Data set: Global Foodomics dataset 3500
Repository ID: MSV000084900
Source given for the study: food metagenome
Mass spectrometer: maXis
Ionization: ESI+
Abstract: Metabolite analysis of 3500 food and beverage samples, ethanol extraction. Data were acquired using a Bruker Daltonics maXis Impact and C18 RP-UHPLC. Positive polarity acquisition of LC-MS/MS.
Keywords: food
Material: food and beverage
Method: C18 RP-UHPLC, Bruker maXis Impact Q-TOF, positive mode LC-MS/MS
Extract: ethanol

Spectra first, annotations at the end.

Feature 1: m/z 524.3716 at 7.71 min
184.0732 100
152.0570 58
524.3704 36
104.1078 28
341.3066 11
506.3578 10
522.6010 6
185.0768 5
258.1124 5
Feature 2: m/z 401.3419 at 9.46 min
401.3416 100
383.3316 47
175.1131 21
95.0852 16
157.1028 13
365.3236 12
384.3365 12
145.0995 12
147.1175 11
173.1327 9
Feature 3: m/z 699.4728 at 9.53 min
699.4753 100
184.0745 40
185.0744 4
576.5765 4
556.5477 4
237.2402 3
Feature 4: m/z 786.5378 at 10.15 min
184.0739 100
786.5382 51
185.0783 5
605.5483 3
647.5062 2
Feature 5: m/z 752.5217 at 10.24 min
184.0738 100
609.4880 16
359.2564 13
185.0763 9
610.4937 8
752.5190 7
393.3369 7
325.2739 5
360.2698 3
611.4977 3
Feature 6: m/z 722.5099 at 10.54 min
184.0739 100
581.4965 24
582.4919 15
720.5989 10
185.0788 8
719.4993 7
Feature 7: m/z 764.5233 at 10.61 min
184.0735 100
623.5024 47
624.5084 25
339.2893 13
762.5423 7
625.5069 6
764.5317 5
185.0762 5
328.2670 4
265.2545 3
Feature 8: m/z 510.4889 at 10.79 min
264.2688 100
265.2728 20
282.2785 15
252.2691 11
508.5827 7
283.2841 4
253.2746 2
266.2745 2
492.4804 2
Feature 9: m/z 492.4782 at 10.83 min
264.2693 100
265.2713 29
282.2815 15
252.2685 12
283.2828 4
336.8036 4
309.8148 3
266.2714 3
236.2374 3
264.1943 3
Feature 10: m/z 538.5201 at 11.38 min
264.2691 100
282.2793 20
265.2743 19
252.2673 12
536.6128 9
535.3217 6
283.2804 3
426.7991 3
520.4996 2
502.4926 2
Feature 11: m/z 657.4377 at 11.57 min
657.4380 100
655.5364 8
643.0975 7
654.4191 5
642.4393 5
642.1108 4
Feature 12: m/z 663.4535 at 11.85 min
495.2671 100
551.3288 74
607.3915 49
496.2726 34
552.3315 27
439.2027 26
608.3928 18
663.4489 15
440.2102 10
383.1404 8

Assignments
1 (524.3716): Level 3: LPC 18:0 | C26H54NO7P | [M+H]+. The spectrum gives chain length, not branching or attachment site.
Fragment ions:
  524.3704 C26H55NO7P+ precursor
  341.3066 C21H41O3+
  104.1078 C5H14NO+
2 (401.3419): The ion is C27H45O2+. Likely class: Steroids and steroid derivatives.
Fragment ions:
  401.3416 C27H45O2+ precursor
  383.3316 C27H43O+ (H2O lost)
  175.1131 C12H15O+
  173.1327 C13H17+
  147.1175 C11H15+
  95.0852 C7H11+
Candidates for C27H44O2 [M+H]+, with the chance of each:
  alfacalcidol, C=C1C(=CC=C2CCCC3(C)C2CCC3C(C)CCCC(C)C)CC(O)CC1O (27%)
  7-Oxocholesterol, CC(C)CCCC(C)C1CCC2C3C(=O)C=C4CC(O)CCC4(C)C3CCC12C (20%)
  7-Dehydrocholesterol 5,6-oxide, CC(C)CCCC(C)C1CCC2C3=CC4OC45CC(O)CCC5(C)C3CCC21C (7%)
  other (46%)
3 (699.4728): No annotation.
4 (786.5378): No confident match or formula.
5 (752.5217): Level 3: PC 34:5 | C42H74NO8P | [M+H]+. Only the total of carbons and double bonds is known.
Fragment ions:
  752.5190 C42H75NO8P+ precursor
  393.3369 C25H45O3+
  325.2739 C20H37O3+
6 (722.5099): The ion is C41H73NO7P+. Likely class: Glycerophospholipids.
Fragment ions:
  582.4919 C38H64NO3+
  581.4965 C39H65O3+
7 (764.5233): The ion is C43H75NO8P+. Likely class: Glycerophospholipids.
Fragment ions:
  764.5317 C43H75NO8P+ precursor
  339.2893 C21H39O3+
8 (510.4889): Lipid: Cer 18:1;O2/14:0 (C32H63NO3, [M+H]+).
Fragment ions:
  264.2688 C18H34N+
  252.2691 C17H34N+
9 (492.4782): Head-group and chain ions give ceramide: Cer 18:1;O2/14:0, C32H63NO3, [M+H-H2O]+. Double-bond positions are not determined.
Fragment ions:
  264.2693 C18H34N+
10 (538.5201): ceramide; Cer 18:1;O2/16:0; C34H67NO3; [M+H]+. Double-bond positions are not determined.
Fragment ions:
  282.2793 C18H36NO+
  264.2691 C18H34N+
11 (657.4377): Unassigned.
12 (663.4535): C42H63O4P, seen as [M+H]+. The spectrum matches Tris(2,4-di-tert-butylphenyl)phosphate, CC(C)(C)c1ccc(OP(=O)(Oc2ccc(C(C)(C)C)cc2C(C)(C)C)Oc2ccc(C(C)(C)C)cc2C(C)(C)C)c(C(C)(C)C)c1 (MSI level 2). Belongs to Organic acids and derivatives / Organic phosphoric acids and derivatives.
Fragment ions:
  663.4489 C42H64O4P+ precursor
  607.3915 C38H56O4P+ (C4H8 lost)
  551.3288 C34H48O4P+
  495.2671 C30H40O4P+
